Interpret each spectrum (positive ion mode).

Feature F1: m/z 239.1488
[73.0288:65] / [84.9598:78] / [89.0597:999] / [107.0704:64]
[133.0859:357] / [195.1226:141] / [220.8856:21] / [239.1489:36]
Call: The ion is C10H23O6+. Elutes at 3 s.
Fragment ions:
- 239.1489 precursor
- 195.1226 C8H19O5+ (C2H4O lost)
- 133.0859 C6H13O3+
- 107.0704 C4H11O3+
- 89.0597 C4H9O2+
- 73.0288 C3H5O2+

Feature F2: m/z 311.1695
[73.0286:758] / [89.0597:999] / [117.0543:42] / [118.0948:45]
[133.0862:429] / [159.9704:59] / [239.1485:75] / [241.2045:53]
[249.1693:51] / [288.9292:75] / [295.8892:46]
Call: Likely formula C13H26O8 ([M+H]+, ion C13H27O8+). Elutes at 4 s.
Fragment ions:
- 249.1693 C12H25O5+ (CH2O3 lost)
- 239.1485 C10H23O6+ (C3H4O2 lost)
- 133.0862 C6H13O3+
- 117.0543 C5H9O3+
- 89.0597 C4H9O2+
- 73.0286 C3H5O2+
Chance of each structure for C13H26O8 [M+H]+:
- O=COCCOCCOCCOCCOCCOCCO: 58%
- O=C(O)CCOCCOCCOCCOCCOCCO: 3%
- not listed: 39%

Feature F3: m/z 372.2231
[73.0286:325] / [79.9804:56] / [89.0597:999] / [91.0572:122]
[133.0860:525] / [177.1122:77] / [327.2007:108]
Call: Likely formula C15H30O9 ([M+NH4]+, ion C15H34NO9+). Elutes at 12 s.
Fragment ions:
- 327.2007 C14H31O8+ (CH3NO lost)
- 177.1122 C8H17O4+
- 133.0860 C6H13O3+
- 89.0597 C4H9O2+
- 73.0286 C3H5O2+
Chance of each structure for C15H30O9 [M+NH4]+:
- O=COCCOCCOCCOCCOCCOCCOCCO (in silico): 22%
- O=C(O)CCOCCOCCOCCOCCOCCOCCO: 5%
- not listed: 73%

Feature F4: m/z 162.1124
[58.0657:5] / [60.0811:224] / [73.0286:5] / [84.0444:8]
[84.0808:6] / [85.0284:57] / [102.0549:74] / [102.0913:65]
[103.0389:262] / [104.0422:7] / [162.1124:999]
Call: The ion is C7H16NO3+. Elutes at 15 s.
Fragment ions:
- 162.1124 precursor
- 103.0389 C4H7O3+ (C3H9N lost)
- 102.0913 C5H12NO+ (C2H4O2 lost)
- 102.0549 C4H8NO2+ (C3H8O lost)
- 85.0284 C4H5O2+ (C3H11NO lost)
- 60.0811 C3H10N+

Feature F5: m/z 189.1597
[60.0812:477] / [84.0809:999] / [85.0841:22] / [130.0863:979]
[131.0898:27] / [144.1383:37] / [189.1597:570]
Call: Nepsilon,nepsilon,nepsilon-trimethyllysine, C9H20N2O2, [M+H]+, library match (level 2). SMILES C(=O)([O-])C(N)CCCC[N+](C)(C)C A positional isomer or stereoisomer could give the same spectrum. Elutes at 16 s.
Fragment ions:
- 189.1597 precursor
- 144.1383 C8H18NO+ (CH3NO lost)
- 130.0863 C6H12NO2+ (C3H9N lost)
- 84.0809 C5H10N+
- 60.0812 C3H10N+ protonated trimethylamine

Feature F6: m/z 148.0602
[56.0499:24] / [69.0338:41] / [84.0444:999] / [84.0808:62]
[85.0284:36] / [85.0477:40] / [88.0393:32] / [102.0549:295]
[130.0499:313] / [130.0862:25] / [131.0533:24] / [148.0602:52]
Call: Neutral formula C5H9NO4 ([M+H]+); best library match glutamic acid, SMILES NC(CCC(=O)O)C(=O)O. A positional isomer or stereoisomer could give the same spectrum. Elutes at 18 s.
Fragment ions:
- 148.0602 precursor
- 130.0499 C5H8NO3+ (H2O lost)
- 102.0549 C4H8NO2+ (CH2O2 lost)
- 85.0284 C4H5O2+ (CH5NO2 lost)
- 84.0444 C4H6NO+ (CH2O2 + H2O lost)
- 56.0499 C3H6N+ (C2H4O4 lost)

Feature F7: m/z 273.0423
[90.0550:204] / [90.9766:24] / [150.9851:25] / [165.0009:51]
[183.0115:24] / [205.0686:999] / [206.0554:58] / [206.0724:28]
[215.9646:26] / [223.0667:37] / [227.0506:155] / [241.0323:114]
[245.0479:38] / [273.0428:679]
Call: Not annotated. Elutes at 18 s.

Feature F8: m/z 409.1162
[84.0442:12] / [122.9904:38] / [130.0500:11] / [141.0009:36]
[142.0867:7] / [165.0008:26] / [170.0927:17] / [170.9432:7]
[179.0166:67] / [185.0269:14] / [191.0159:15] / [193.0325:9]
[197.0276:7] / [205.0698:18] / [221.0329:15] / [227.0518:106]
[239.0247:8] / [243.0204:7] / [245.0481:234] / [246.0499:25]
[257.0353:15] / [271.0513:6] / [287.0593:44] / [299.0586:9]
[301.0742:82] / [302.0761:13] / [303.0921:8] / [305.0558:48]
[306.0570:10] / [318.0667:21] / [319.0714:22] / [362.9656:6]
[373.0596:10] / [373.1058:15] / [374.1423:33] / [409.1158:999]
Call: Unassigned. Elutes at 19 s.

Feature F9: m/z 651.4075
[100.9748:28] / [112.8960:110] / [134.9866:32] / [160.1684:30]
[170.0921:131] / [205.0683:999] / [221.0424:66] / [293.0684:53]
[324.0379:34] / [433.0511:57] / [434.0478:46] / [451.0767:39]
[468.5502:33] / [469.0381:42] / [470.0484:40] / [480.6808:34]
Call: Unassigned. Elutes at 19 s.

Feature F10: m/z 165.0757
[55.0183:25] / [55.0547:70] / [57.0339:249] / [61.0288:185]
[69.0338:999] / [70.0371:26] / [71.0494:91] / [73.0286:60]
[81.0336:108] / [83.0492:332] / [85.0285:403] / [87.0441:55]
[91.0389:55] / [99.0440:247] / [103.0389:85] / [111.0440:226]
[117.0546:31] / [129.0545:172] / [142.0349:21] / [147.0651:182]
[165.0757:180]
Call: The ion is C6H13O5+. Class: Organooxygen compounds. Elutes at 19 s.
Fragment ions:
- 165.0757 precursor
- 147.0651 C6H11O4+ (H2O lost)
- 129.0545 C6H9O3+ (2 H2O lost)
- 111.0440 C6H7O2+ (3 H2O lost)
- 103.0389 C4H7O3+ (C2H6O2 lost)
- 99.0440 C5H7O2+ (CH6O3 lost)
- 91.0389 C3H7O3+ (C3H6O2 lost)
- 87.0441 C4H7O2+ (C2H6O3 lost)
- 85.0285 C4H5O2+ (C2H8O3 lost)
- 83.0492 C5H7O+ (CH6O4 lost)
- 81.0336 C5H5O+ (CH8O4 lost)
- 73.0286 C3H5O2+ (C3H8O3 lost)
- 71.0494 C4H7O+ (C2H6O4 lost)
- 69.0338 C4H5O+ (C2H8O4 lost)
- 61.0288 C2H5O2+
- 57.0339 C3H5O+
- 55.0547 C4H7+

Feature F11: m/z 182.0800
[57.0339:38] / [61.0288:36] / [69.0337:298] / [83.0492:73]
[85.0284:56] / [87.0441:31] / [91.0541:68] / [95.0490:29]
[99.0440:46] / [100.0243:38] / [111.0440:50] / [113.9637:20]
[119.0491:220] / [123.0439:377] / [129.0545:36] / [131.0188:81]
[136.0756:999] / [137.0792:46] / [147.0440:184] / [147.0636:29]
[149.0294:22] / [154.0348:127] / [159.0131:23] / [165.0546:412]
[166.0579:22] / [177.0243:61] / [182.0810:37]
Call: [M+H]+ of C9H11NO3. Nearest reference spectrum Tyrosine, NC(Cc1ccc(O)cc1)C(=O)O; the fit is partial, so an isomer is as likely. Elutes at 23 s.
Fragment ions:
- 182.0810 precursor
- 165.0546 C9H9O3+ (NH3 lost)
- 147.0440 C9H7O2+ (H2O + NH3 lost)
- 136.0756 C8H10NO+ (CH2O2 lost)
- 123.0439 C7H7O2+ (C2H5NO lost)
- 119.0491 C8H7O+ (CH5NO2 lost)
- 95.0490 C6H7O+ (C3H5NO2 lost)
- 91.0541 C7H7+ (C2H5NO3 lost)

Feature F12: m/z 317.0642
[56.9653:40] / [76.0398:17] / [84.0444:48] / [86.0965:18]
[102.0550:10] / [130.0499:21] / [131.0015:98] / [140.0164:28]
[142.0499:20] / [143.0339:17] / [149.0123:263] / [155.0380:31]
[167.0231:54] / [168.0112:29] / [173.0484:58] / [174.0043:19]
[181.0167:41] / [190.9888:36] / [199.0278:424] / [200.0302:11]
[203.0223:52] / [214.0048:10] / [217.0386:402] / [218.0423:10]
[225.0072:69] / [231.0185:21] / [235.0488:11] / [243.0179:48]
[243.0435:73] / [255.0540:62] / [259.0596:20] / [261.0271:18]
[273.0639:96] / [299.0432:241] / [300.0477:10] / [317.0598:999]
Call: Not annotated. Elutes at 29 s.

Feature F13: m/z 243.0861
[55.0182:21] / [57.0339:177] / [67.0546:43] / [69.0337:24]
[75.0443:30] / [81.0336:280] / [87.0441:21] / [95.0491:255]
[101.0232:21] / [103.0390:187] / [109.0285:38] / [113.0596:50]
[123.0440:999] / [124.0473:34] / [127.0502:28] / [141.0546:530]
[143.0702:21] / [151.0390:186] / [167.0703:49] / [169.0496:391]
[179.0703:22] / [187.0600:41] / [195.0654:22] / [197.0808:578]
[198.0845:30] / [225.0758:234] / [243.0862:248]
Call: The ion is C11H15O6+. Elutes at 29 s.
Fragment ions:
- 243.0862 precursor
- 225.0758 C11H13O5+ (H2O lost)
- 197.0808 C10H13O4+ (CH2O2 lost)
- 187.0600 C8H11O5+ (C3H4O lost)
- 169.0496 C8H9O4+ (C3H6O2 lost)
- 167.0703 C9H11O3+ (C2H4O3 lost)
- 151.0390 C8H7O3+ (C3H8O3 lost)
- 141.0546 C7H9O3+
- 123.0440 C7H7O2+
- 113.0596 C6H9O2+
- 103.0390 C4H7O3+
- 95.0491 C6H7O+
- 81.0336 C5H5O+
- 67.0546 C5H7+
- 57.0339 C3H5O+

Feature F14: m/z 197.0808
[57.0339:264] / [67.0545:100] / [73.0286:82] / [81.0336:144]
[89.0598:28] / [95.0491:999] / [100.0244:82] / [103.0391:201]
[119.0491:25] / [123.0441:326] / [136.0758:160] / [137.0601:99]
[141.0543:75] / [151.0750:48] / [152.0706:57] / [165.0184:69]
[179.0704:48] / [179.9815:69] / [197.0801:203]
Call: The ion is C10H13O4+. Elutes at 32 s.
Fragment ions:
- 197.0801 precursor
- 179.0704 C10H11O3+ (H2O lost)
- 151.0750 C9H11O2+ (CH2O2 lost)
- 141.0543 C7H9O3+ (C3H4O lost)
- 137.0601 C8H9O2+ (C2H4O2 lost)
- 123.0441 C7H7O2+ (C3H6O2 lost)
- 103.0391 C4H7O3+ (C6H6O lost)
- 95.0491 C6H7O+
- 81.0336 C5H5O+
- 73.0286 C3H5O2+
- 67.0545 C5H7+
- 57.0339 C3H5O+

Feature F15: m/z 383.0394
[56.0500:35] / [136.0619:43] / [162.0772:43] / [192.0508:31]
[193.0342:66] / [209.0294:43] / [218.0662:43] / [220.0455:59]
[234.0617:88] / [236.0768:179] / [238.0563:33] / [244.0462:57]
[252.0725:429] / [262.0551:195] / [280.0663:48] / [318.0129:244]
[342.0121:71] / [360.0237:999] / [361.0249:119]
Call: Unknown. Elutes at 33 s.

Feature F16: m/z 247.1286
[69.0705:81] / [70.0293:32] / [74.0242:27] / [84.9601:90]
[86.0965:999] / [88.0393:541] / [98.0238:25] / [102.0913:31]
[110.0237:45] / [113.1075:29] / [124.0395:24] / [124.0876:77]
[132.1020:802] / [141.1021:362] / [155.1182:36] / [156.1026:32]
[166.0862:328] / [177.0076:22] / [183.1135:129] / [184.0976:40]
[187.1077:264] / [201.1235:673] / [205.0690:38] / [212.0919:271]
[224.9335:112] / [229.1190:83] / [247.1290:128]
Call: Tentative: aspartylleucine (C10H18N2O5, [M+H]+), CC(C)CC(NC(=O)C(N)CC(=O)O)C(=O)O, or a close isomer. Elutes at 36 s.
Fragment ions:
- 247.1290 precursor
- 229.1190 C10H17N2O4+ (H2O lost)
- 212.0919 C10H14NO4+ (H2O + NH3 lost)
- 201.1235 C9H17N2O3+ (CH2O2 lost)
- 187.1077 C8H15N2O3+ (C2H4O2 lost)
- 184.0976 C9H14NO3+ (CH5NO2 lost)
- 183.1135 C9H15N2O2+ (CH2O2 + H2O lost)
- 166.0862 C9H12NO2+ (CH7NO3 lost)
- 156.1026 C8H14NO2+ (C2H5NO3 lost)
- 155.1182 C8H15N2O+ (C2H4O4 lost)
- 141.1021 C7H13N2O+
- 132.1020 C6H14NO2+
- 124.0395 C6H6NO2+
- 113.1075 C6H13N2+
- 110.0237 C5H4NO2+
- 98.0238 C4H4NO2+
- 88.0393 C3H6NO2+
- 86.0965 C5H12N+
- 70.0293 C3H4NO+
- 69.0705 C5H9+

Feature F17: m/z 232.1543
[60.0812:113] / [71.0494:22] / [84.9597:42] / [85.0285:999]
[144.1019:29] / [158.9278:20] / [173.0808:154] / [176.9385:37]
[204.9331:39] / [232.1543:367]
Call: C11H22NO4, seen as [M]+: CAR 4:0. Branching and the place of the chain on the backbone are not determined. Elutes at 46 s.
Fragment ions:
- 232.1543 precursor
- 173.0808 C8H13O4+ (C3H9N lost)
- 144.1019 C7H14NO2+ (C4H8O2 lost)
- 85.0285 C4H5O2+
- 71.0494 C4H7O+
- 60.0812 C3H10N+

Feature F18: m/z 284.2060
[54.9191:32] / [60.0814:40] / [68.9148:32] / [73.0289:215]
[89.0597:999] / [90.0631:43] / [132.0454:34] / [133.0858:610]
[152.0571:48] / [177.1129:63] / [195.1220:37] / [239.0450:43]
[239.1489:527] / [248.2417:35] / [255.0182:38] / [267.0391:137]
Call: Likely formula C12H26O6 ([M+NH4]+, ion C12H30NO6+). Class: Organooxygen compounds. Elutes at 55 s.
Fragment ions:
- 239.1489 C10H23O6+ (C2H7N lost)
- 133.0858 C6H13O3+
- 89.0597 C4H9O2+
- 73.0289 C3H5O2+
Chance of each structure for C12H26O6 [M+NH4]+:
- 3,6,9,12,15-Pentaoxaheptadecan-1-ol, CCOCCOCCOCCOCCOCCO: 54%
- not listed: 46%

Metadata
Source given for the study: environmental samples
Instrument: Q Exactive
Study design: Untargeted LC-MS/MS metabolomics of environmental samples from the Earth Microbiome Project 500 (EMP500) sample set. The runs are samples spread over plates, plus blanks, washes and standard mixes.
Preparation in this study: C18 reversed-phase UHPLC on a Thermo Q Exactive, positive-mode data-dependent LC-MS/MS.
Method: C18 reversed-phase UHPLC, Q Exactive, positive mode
Project: EMP 500 Metabolomics
